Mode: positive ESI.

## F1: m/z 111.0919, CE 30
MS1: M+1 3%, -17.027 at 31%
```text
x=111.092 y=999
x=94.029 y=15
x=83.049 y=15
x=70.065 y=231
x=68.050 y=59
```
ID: Fragment formulas: 70.065 C4H8N+, 68.050 C4H6N+. Composition C6H11N2+; not identified further. It comes off at 862 s.

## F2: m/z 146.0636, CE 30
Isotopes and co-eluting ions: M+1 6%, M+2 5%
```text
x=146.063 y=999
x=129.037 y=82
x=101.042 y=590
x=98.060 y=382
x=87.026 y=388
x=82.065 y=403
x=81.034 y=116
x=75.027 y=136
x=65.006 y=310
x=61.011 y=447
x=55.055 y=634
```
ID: Assigned ions: 101.042 C5H9S+, 98.060 C5H8NO+, 87.026 C4H7S+, 82.065 C5H8N+, 61.011 C2H5S+, 55.055 C4H7+. Composition C6H12NOS+; not identified further. Likely class: Sulfoxides. It comes off at 859 s.

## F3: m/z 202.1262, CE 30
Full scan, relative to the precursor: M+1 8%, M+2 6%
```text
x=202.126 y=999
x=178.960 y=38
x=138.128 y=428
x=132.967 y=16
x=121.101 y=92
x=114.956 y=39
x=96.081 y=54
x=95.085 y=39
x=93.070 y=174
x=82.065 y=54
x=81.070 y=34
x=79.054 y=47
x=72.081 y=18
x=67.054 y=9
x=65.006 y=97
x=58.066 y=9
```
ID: C10H19NOS, [M+H]+: 9-methanesulfinylnonanenitrile or an isomer (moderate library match). S(C)(=O)CCCCCCCCC#N. Class: Sulfoxides. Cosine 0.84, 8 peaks. It comes off at 862 s.

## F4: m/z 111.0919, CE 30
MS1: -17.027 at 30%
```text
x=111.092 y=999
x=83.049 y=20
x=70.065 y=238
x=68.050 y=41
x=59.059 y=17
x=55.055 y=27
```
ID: Fragment formulas: 70.065 C4H8N+, 68.050 C4H6N+, 55.055 C4H7+. Composition C6H11N2+; not identified further. It comes off at 859 s.

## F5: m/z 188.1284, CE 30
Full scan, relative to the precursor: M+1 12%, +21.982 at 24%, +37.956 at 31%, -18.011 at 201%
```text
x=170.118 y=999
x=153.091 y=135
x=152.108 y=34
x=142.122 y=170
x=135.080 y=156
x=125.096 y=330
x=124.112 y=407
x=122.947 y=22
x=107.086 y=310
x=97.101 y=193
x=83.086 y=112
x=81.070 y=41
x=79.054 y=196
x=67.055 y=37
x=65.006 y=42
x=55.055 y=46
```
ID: Peaks explained: 170.118 C9H16NO2+, 125.096 C8H13O+, 124.112 C8H14N+, 107.086 C8H11+. Level 3: related to the [M+H]+ ion of Azelaic acid, O=C(O)CCCCCCCC(=O)O, with +HN -O (-0.9840 Da). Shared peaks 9, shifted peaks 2. Formula C9H17NO3, [M+H]+. Treat the relationship as a lead only. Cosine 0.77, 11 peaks. It comes off at 861 s.

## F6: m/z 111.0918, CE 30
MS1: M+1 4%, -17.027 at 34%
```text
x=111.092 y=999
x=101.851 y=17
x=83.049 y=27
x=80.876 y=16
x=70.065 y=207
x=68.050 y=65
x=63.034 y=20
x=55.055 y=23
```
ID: Assigned ions: 70.065 C4H8N+, 68.050 C4H6N+, 55.055 C4H7+. Composition C6H11N2+; not identified further. It comes off at 865 s.

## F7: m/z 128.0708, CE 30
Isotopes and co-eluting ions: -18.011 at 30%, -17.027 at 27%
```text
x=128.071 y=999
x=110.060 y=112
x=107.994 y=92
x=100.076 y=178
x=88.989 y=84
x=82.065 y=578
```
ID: Main product ions: 110.060 C6H8NO+, 100.076 C5H10NO+, 82.065 C5H8N+. Ion C6H10NO2+, likely [M+H]+ of C6H9NO2; structure open. It comes off at 862 s.

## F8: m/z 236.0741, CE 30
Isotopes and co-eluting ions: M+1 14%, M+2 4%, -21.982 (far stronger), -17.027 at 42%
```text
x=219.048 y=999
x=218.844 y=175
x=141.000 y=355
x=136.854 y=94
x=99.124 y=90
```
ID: Peaks explained: 219.048 C12H11O2S+, 141.000 C6H5O2S+. Composition C12H14NO2S+; not identified further. It comes off at 863 s.

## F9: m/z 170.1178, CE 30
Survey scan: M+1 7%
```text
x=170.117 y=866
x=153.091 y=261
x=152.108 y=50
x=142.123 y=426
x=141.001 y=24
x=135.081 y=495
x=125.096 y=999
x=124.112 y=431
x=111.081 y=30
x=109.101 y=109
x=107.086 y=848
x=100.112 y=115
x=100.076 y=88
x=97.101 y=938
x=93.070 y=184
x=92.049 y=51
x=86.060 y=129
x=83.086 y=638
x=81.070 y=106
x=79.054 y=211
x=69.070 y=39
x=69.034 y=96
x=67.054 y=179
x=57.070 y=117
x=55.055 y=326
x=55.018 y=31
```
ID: Peaks explained: 125.096 C8H13O+, 107.086 C8H11+, 97.101 C7H13+. Composition C9H16NO2+; not identified further. It comes off at 861 s.

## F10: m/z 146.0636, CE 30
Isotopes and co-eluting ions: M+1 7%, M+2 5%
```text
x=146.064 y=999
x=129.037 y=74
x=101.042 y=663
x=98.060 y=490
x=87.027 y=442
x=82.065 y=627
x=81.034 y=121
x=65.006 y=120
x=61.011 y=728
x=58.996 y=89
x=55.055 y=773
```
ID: Assigned ions: 101.042 C5H9S+, 98.060 C5H8NO+, 87.027 C4H7S+, 82.065 C5H8N+, 61.011 C2H5S+, 55.055 C4H7+. Composition C6H12NOS+; not identified further. Likely class: Sulfoxides. It comes off at 862 s.

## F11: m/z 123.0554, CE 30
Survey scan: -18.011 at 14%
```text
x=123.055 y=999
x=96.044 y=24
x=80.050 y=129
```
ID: Fragments: 96.044 C5H6NO+, 80.050 C5H6N+. C6H6N2O, seen as [M+H]+; assigned to Nicotinamide, NC(=O)c1cccnc1. Likely class: Pyridines and derivatives. It comes off at 863 s.
Candidates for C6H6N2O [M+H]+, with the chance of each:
Nicotinamide, NC(=O)c1cccnc1 0.91
something else 0.09

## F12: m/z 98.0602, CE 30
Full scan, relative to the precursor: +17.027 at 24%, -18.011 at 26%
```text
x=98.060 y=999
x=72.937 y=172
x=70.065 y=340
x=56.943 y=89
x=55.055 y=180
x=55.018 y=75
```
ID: Fragment formulas: 70.065 C4H8N+, 55.055 C4H7+, 55.018 C3H3O+. Composition C5H8NO+; not identified further. Possibly formed in the source. It comes off at 861 s.

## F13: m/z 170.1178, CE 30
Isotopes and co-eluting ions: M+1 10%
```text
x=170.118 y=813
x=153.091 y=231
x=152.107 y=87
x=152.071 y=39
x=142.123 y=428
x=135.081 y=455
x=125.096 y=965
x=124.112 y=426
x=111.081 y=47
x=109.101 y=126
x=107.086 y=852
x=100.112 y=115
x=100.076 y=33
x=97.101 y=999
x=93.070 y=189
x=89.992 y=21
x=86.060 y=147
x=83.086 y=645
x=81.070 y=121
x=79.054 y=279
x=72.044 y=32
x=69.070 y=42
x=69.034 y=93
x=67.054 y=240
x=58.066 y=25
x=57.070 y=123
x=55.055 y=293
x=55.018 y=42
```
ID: Main product ions: 125.096 C8H13O+, 107.086 C8H11+, 97.101 C7H13+, 83.086 C6H11+. Composition C9H16NO2+; not identified further. It comes off at 864 s.

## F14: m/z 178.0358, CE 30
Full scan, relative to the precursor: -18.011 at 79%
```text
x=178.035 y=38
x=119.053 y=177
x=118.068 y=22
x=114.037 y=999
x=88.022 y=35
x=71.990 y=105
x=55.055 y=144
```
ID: C6H11NOS2, seen as [M+H]+. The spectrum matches sulforaphane, N(=C=S)CCCCS(C)=O (MSI level 2). Compound class: Organosulfur compounds > Sulfoxides. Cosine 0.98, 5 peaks. It comes off at 860 s.

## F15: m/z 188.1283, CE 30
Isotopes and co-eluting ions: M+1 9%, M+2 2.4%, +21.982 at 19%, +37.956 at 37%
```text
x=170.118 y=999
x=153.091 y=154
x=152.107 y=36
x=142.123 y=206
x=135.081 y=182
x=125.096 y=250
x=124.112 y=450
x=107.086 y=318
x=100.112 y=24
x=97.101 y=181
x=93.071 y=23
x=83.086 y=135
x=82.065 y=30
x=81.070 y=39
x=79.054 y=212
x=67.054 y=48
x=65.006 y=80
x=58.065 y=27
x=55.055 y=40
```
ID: Assigned ions: 170.118 C9H16NO2+, 142.123 C8H16NO+, 125.096 C8H13O+, 124.112 C8H14N+, 107.086 C8H11+, 79.054 C6H7+. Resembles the [M+H]+ spectrum of Azelaic acid (O=C(O)CCCCCCCC(=O)O, m/z 189.1121); the precursor differs by +HN -O. (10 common, 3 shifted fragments) Likely C9H17NO3, observed as [M+H]+. The scaffold is a hypothesis. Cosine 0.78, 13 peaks. It comes off at 864 s.

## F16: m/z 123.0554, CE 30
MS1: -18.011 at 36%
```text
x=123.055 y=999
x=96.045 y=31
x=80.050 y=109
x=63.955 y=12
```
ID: Assigned ions: 96.045 C5H6NO+, 80.050 C5H6N+. Ion C6H7N2O+, likely [M+H]+ of C6H6N2O; structure open. It comes off at 860 s.
Candidates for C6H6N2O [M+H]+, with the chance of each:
Nicotinamide, NC(=O)c1cccnc1 0.48
Isonicotinamide, NC(=O)c1ccncc1 0.21
something else 0.31

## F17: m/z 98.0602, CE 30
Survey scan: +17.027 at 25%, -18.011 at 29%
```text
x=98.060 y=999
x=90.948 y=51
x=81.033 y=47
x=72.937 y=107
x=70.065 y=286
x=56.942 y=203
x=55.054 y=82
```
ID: Assigned ions: 81.033 C5H5O+, 70.065 C4H8N+, 55.054 C4H7+. Composition C5H8NO+; not identified further. Possibly formed in the source. It comes off at 864 s.

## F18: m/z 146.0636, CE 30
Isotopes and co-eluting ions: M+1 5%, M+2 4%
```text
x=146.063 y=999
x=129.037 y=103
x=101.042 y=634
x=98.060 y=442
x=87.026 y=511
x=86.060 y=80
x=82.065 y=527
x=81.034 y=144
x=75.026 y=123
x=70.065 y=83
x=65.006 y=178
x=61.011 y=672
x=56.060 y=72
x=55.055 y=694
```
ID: Peaks explained: 101.042 C5H9S+, 98.060 C5H8NO+, 87.026 C4H7S+, 82.065 C5H8N+, 61.011 C2H5S+, 55.055 C4H7+. Composition C6H12NOS+; not identified further. Likely class: Sulfoxides. It comes off at 866 s.

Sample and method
Organism or sample type: Arabidopsis thaliana
Acquired on: Thermo Q Exactive HF hybrid Orbitrap
Sample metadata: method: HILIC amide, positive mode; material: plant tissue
Project: Arabidopsis Nit1 knockout metabolomics
